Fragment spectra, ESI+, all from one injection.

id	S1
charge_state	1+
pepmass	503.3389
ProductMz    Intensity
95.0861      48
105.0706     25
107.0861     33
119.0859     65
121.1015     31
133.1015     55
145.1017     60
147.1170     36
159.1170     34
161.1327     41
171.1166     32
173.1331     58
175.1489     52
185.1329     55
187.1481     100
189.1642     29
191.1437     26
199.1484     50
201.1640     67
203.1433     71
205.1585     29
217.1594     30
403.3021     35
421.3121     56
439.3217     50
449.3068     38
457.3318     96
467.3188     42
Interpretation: Likely formula C30H46O6 ([M+H]+, ion C30H47O6+). Estimated probability 0.94. Observed at 4.2 min.
Peak assignments: m/z 467.3188 C30H43O4+; m/z 457.3318 C29H45O4+; m/z 449.3068 C30H41O3+; m/z 439.3217 C29H43O3+; m/z 421.3121 C29H41O2+; m/z 403.3021 C29H39O+; m/z 217.1594 C15H21O+; m/z 205.1585 C14H21O+; m/z 203.1433 C14H19O+; m/z 201.1640 C15H21+; m/z 199.1484 C15H19+; m/z 191.1437 C13H19O+; m/z 189.1642 C14H21+; m/z 187.1481 C14H19+; m/z 185.1329 C14H17+; m/z 175.1489 C13H19+; m/z 173.1331 C13H17+; m/z 171.1166 C13H15+; m/z 161.1327 C12H17+; m/z 159.1170 C12H15+; m/z 147.1170 C11H15+; m/z 145.1017 C11H13+; m/z 133.1015 C10H13+; m/z 121.1015 C9H13+; m/z 119.0859 C9H11+; m/z 107.0861 C8H11+; m/z 105.0706 C8H9+; m/z 95.0861 C7H11+

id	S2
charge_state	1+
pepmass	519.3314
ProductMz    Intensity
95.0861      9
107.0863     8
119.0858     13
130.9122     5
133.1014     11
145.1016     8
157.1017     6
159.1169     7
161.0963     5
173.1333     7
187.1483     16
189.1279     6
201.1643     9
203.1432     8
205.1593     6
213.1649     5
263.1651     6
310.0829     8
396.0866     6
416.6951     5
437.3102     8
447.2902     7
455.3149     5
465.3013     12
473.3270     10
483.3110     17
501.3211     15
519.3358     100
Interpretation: Composition C30H47O7+; not identified further. Estimated probability 0.99. Observed at 4.2 min.
Peak assignments: m/z 519.3358 precursor; m/z 501.3211 C30H45O6+; m/z 483.3110 C30H43O5+; m/z 473.3270 C29H45O5+; m/z 465.3013 C30H41O4+; m/z 447.2902 C30H39O3+; m/z 263.1651 C16H23O3+; m/z 213.1649 C16H21+; m/z 205.1593 C14H21O+; m/z 203.1432 C14H19O+; m/z 201.1643 C15H21+; m/z 189.1279 C13H17O+; m/z 187.1483 C14H19+; m/z 173.1333 C13H17+; m/z 161.0963 C11H13O+; m/z 159.1169 C12H15+; m/z 157.1017 C12H13+; m/z 145.1016 C11H13+; m/z 133.1014 C10H13+; m/z 119.0858 C9H11+; m/z 107.0863 C8H11+; m/z 95.0861 C7H11+

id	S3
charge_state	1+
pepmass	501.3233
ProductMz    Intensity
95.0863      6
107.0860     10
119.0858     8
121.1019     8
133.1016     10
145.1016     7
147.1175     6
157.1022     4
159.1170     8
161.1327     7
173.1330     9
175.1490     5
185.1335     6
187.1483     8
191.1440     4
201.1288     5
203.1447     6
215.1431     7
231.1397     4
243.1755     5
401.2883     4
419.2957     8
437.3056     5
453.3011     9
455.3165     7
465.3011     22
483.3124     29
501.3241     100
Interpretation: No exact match. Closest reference: Arjungenin, CC1(C)CCC2(C(=O)O)CCC3(C)C(=CCC4C5(C)CC(O)C(O)C(C)(CO)C5CCC43C)C2C1O ([M+H-H2O]+ 487.3418), shifted by +13.9793 (+O -H2). Ion formula C30H45O6+. The link is tentative. Observed at 4.0 min.
Peak assignments: m/z 501.3241 precursor; m/z 483.3124 C30H43O5+; m/z 465.3011 C30H41O4+; m/z 453.3011 C29H41O4+; m/z 419.2957 C29H39O2+; m/z 231.1397 C15H19O2+; m/z 215.1431 C15H19O+; m/z 203.1447 C14H19O+; m/z 201.1288 C14H17O+; m/z 191.1440 C13H19O+; m/z 187.1483 C14H19+; m/z 185.1335 C14H17+; m/z 175.1490 C13H19+; m/z 173.1330 C13H17+; m/z 161.1327 C12H17+; m/z 159.1170 C12H15+; m/z 157.1022 C12H13+; m/z 147.1175 C11H15+; m/z 145.1016 C11H13+; m/z 133.1016 C10H13+; m/z 121.1019 C9H13+; m/z 119.0858 C9H11+; m/z 95.0863 C7H11+

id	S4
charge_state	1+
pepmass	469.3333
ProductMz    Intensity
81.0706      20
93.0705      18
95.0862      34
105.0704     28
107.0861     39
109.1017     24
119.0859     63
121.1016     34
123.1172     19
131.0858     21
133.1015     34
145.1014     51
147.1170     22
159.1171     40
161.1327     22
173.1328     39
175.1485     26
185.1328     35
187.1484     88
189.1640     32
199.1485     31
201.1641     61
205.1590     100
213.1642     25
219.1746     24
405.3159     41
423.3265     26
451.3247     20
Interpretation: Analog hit: a known compound | C=C(C)C1CCC2(C(=O)O)CCC3(C)C(CCC4C5(C)CCC(=O)C(C)(C)C5C(O)CC43C)C12 | [M+H]+ | delta -2.0157 | -H2. That gives C30H44O4 ([M+H]+). Reads as two fewer hydrogens (one more ring or double bond). Treat the relationship as a lead only. Observed at 4.2 min.
Peak assignments: m/z 405.3159 C29H41O+; m/z 219.1746 C15H23O+; m/z 213.1642 C16H21+; m/z 205.1590 C14H21O+; m/z 201.1641 C15H21+; m/z 199.1485 C15H19+; m/z 189.1640 C14H21+; m/z 187.1484 C14H19+; m/z 185.1328 C14H17+; m/z 175.1485 C13H19+; m/z 173.1328 C13H17+; m/z 161.1327 C12H17+; m/z 159.1171 C12H15+; m/z 147.1170 C11H15+; m/z 145.1014 C11H13+; m/z 133.1015 C10H13+; m/z 131.0858 C10H11+; m/z 123.1172 C9H15+; m/z 121.1016 C9H13+; m/z 119.0859 C9H11+; m/z 109.1017 C8H13+; m/z 107.0861 C8H11+; m/z 105.0704 C8H9+; m/z 95.0862 C7H11+; m/z 93.0705 C7H9+; m/z 81.0706 C6H9+

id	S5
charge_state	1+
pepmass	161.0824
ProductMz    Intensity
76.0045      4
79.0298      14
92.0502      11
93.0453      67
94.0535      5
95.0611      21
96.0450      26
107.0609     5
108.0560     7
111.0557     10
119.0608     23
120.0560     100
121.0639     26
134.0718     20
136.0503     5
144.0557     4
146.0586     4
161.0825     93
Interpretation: Composition C8H9N4+; not identified further. Estimated probability 1.00. Observed at 0.1 min.
Peak assignments: m/z 161.0825 precursor; m/z 134.0718 C7H8N3+; m/z 121.0639 C6H7N3+•; m/z 120.0560 C6H6N3+; m/z 119.0608 C7H7N2+; m/z 108.0560 C5H6N3+; m/z 107.0609 C6H7N2+; m/z 95.0611 C5H7N2+; m/z 93.0453 C5H5N2+; m/z 92.0502 C6H6N+; m/z 79.0298 C4H3N2+

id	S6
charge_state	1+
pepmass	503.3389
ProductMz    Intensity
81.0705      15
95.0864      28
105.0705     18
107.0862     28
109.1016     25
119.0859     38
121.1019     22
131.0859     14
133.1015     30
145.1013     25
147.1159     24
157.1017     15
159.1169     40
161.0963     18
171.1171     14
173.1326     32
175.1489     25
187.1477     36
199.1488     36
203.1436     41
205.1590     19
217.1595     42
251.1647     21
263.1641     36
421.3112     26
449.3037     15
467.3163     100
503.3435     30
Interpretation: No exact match. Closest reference: Platicodigenin, CC1(C)CCC2(C(=O)O)C(O)CC3(C)C(=CCC4C5(C)CC(O)C(O)C(CO)(CO)C5CCC43C)C2C1 ([M+H]+ 521.3473), shifted by -18.0106 (-H2O). Ion formula C30H47O6+. The link is tentative. Observed at 4.4 min.
Peak assignments: m/z 503.3435 precursor; m/z 467.3163 C30H43O4+; m/z 421.3112 C29H41O2+; m/z 205.1590 C14H21O+; m/z 203.1436 C14H19O+; m/z 199.1488 C15H19+; m/z 175.1489 C13H19+; m/z 173.1326 C13H17+; m/z 171.1171 C13H15+; m/z 159.1169 C12H15+; m/z 157.1017 C12H13+; m/z 145.1013 C11H13+; m/z 133.1015 C10H13+; m/z 131.0859 C10H11+; m/z 121.1019 C9H13+; m/z 119.0859 C9H11+; m/z 109.1016 C8H13+; m/z 107.0862 C8H11+; m/z 105.0705 C8H9+; m/z 95.0864 C7H11+; m/z 81.0705 C6H9+

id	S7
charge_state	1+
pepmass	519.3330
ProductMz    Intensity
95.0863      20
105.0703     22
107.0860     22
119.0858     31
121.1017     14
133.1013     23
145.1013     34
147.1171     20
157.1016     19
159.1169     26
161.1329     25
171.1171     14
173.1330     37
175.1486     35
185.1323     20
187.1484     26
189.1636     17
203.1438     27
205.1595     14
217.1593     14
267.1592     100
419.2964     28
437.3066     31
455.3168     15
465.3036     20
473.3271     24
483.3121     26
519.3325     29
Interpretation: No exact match. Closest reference: Arjungenin, CC1(C)CCC2(C(=O)O)CCC3(C)C(=CCC4C5(C)CC(O)C(O)C(C)(CO)C5CCC43C)C2C1O ([M+H-H2O]+ 487.3418), shifted by +31.9898 (+O2). That gives C30H47O7+. The link is tentative. Observed at 4.0 min.
Peak assignments: m/z 519.3325 precursor; m/z 483.3121 C30H43O5+; m/z 473.3271 C29H45O5+; m/z 437.3066 C29H41O3+; m/z 267.1592 C15H23O4+; m/z 217.1593 C15H21O+; m/z 205.1595 C14H21O+; m/z 189.1636 C14H21+; m/z 187.1484 C14H19+; m/z 185.1323 C14H17+; m/z 175.1486 C13H19+; m/z 173.1330 C13H17+; m/z 171.1171 C13H15+; m/z 161.1329 C12H17+; m/z 159.1169 C12H15+; m/z 157.1016 C12H13+; m/z 147.1171 C11H15+; m/z 145.1013 C11H13+; m/z 133.1013 C10H13+; m/z 121.1017 C9H13+; m/z 119.0858 C9H11+; m/z 105.0703 C8H9+; m/z 95.0863 C7H11+

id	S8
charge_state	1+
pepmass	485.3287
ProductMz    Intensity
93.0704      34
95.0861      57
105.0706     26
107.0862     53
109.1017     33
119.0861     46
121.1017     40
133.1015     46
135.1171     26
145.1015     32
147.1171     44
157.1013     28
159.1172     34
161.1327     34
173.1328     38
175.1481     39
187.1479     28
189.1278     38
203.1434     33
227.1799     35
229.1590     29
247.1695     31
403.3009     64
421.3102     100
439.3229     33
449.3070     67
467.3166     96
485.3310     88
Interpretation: Level 3: related to the [M+H-H2O]+ ion of Asiatic Acid, CC1CCC2(C(=O)O)CCC3(C)C(=CCC4C5(C)CC(O)C(O)C(C)(CO)C5CCC43C)C2C1C, with +O -H2 (+13.9793 Da). Ion formula C30H45O5+. The formula is firmer than the structure. Observed at 4.4 min.
Peak assignments: m/z 485.3310 precursor; m/z 467.3166 C30H43O4+; m/z 449.3070 C30H41O3+; m/z 439.3229 C29H43O3+; m/z 421.3102 C29H41O2+; m/z 247.1695 C16H23O2+; m/z 229.1590 C16H21O+; m/z 203.1434 C14H19O+; m/z 189.1278 C13H17O+; m/z 187.1479 C14H19+; m/z 175.1481 C13H19+; m/z 173.1328 C13H17+; m/z 161.1327 C12H17+; m/z 159.1172 C12H15+; m/z 157.1013 C12H13+; m/z 147.1171 C11H15+; m/z 145.1015 C11H13+; m/z 135.1171 C10H15+; m/z 133.1015 C10H13+; m/z 121.1017 C9H13+; m/z 119.0861 C9H11+; m/z 109.1017 C8H13+; m/z 107.0862 C8H11+; m/z 105.0706 C8H9+; m/z 95.0861 C7H11+; m/z 93.0704 C7H9+

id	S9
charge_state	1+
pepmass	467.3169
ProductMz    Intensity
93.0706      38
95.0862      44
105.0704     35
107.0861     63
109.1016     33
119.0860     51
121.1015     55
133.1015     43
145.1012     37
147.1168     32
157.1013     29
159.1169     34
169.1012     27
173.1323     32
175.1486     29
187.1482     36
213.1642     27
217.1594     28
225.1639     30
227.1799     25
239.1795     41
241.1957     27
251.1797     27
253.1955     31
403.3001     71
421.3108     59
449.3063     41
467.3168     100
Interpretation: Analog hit: Dysolenticin B | CC(C)=CC1C=C(C2CCC3(C)C4=CCC5C(C)(C)C(=O)CCC5(C)C4CCC23C)C(=O)O1 | [M+H]+ | delta +15.9949 | +O. Likely C30H42O4, observed as [M+H]+. The link is tentative. Possibly an in-source product of S6. Observed at 4.4 min.
Peak assignments: m/z 467.3168 precursor; m/z 449.3063 C30H41O3+; m/z 421.3108 C29H41O2+; m/z 403.3001 C29H39O+; m/z 253.1955 C19H25+; m/z 241.1957 C18H25+; m/z 239.1795 C18H23+; m/z 227.1799 C17H23+; m/z 225.1639 C17H21+; m/z 217.1594 C15H21O+; m/z 213.1642 C16H21+; m/z 187.1482 C14H19+; m/z 175.1486 C13H19+; m/z 173.1323 C13H17+; m/z 169.1012 C13H13+; m/z 159.1169 C12H15+; m/z 157.1013 C12H13+; m/z 147.1168 C11H15+; m/z 145.1012 C11H13+; m/z 133.1015 C10H13+; m/z 121.1015 C9H13+; m/z 119.0860 C9H11+; m/z 107.0861 C8H11+

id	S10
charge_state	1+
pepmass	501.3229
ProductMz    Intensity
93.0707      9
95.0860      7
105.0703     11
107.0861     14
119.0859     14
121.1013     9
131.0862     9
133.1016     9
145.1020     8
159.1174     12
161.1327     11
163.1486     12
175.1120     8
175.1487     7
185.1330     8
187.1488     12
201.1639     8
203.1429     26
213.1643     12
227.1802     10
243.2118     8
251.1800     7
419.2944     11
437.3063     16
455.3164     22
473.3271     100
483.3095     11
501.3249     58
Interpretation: Tentative composition C30H45O6+. This ion alone may not settle the call. Estimated probability 0.87. Observed at 4.4 min.
Peak assignments: m/z 501.3249 precursor; m/z 473.3271 C29H45O5+; m/z 455.3164 C29H43O4+; m/z 437.3063 C29H41O3+; m/z 419.2944 C29H39O2+; m/z 251.1800 C19H23+; m/z 243.2118 C18H27+; m/z 227.1802 C17H23+; m/z 213.1643 C16H21+; m/z 203.1429 C14H19O+; m/z 201.1639 C15H21+; m/z 187.1488 C14H19+; m/z 185.1330 C14H17+; m/z 175.1487 C13H19+; m/z 175.1120 C12H15O+; m/z 163.1486 C12H19+; m/z 161.1327 C12H17+; m/z 159.1174 C12H15+; m/z 145.1020 C11H13+; m/z 133.1016 C10H13+; m/z 131.0862 C10H11+; m/z 121.1013 C9H13+; m/z 119.0859 C9H11+; m/z 107.0861 C8H11+; m/z 105.0703 C8H9+; m/z 95.0860 C7H11+; m/z 93.0707 C7H9+

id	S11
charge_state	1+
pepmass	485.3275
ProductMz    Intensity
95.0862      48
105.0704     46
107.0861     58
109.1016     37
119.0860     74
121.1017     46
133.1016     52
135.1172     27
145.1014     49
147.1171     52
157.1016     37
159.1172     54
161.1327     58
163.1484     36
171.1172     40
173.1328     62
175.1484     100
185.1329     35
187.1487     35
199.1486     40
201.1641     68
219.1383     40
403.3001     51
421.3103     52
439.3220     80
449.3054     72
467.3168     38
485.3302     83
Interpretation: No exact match. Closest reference: Asiatic Acid, CC1CCC2(C(=O)O)CCC3(C)C(=CCC4C5(C)CC(O)C(O)C(C)(CO)C5CCC43C)C2C1C ([M+H-H2O]+ 471.3469), shifted by +13.9793 (+O -H2). Ion formula C30H45O5+. Suggests CH2 oxidized to a carbonyl. The link is tentative. Observed at 4.4 min.
Peak assignments: m/z 485.3302 precursor; m/z 467.3168 C30H43O4+; m/z 449.3054 C30H41O3+; m/z 439.3220 C29H43O3+; m/z 421.3103 C29H41O2+; m/z 219.1383 C14H19O2+; m/z 201.1641 C15H21+; m/z 199.1486 C15H19+; m/z 187.1487 C14H19+; m/z 175.1484 C13H19+; m/z 173.1328 C13H17+; m/z 171.1172 C13H15+; m/z 163.1484 C12H19+; m/z 161.1327 C12H17+; m/z 159.1172 C12H15+; m/z 157.1016 C12H13+; m/z 147.1171 C11H15+; m/z 145.1014 C11H13+; m/z 135.1172 C10H15+; m/z 133.1016 C10H13+; m/z 121.1017 C9H13+; m/z 119.0860 C9H11+; m/z 109.1016 C8H13+; m/z 107.0861 C8H11+; m/z 105.0704 C8H9+; m/z 95.0862 C7H11+

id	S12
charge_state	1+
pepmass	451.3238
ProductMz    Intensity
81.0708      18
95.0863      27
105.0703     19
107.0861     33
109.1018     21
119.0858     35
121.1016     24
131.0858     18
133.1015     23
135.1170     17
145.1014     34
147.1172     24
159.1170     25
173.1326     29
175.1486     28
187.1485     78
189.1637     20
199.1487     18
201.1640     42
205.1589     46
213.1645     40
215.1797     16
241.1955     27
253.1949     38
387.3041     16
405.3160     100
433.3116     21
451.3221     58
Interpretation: Composition C30H43O3+; not identified further. Estimated probability 1.00. Observed at 4.4 min.
Peak assignments: m/z 451.3221 precursor; m/z 433.3116 C30H41O2+; m/z 405.3160 C29H41O+; m/z 241.1955 C18H25+; m/z 215.1797 C16H23+; m/z 213.1645 C16H21+; m/z 205.1589 C14H21O+; m/z 201.1640 C15H21+; m/z 199.1487 C15H19+; m/z 189.1637 C14H21+; m/z 187.1485 C14H19+; m/z 175.1486 C13H19+; m/z 173.1326 C13H17+; m/z 159.1170 C12H15+; m/z 147.1172 C11H15+; m/z 145.1014 C11H13+; m/z 135.1170 C10H15+; m/z 133.1015 C10H13+; m/z 131.0858 C10H11+; m/z 121.1016 C9H13+; m/z 119.0858 C9H11+; m/z 109.1018 C8H13+; m/z 107.0861 C8H11+; m/z 105.0703 C8H9+; m/z 95.0863 C7H11+; m/z 81.0708 C6H9+

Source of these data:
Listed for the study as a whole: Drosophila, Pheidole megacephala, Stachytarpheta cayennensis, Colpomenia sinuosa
MS platform: Q Exactive
This injection: latitude and longitude as deposited: 21.63 N, 158.04 W; extract: methanol-water (7:3); method: C18 reverse phase, positive mode, Q Exactive
Project: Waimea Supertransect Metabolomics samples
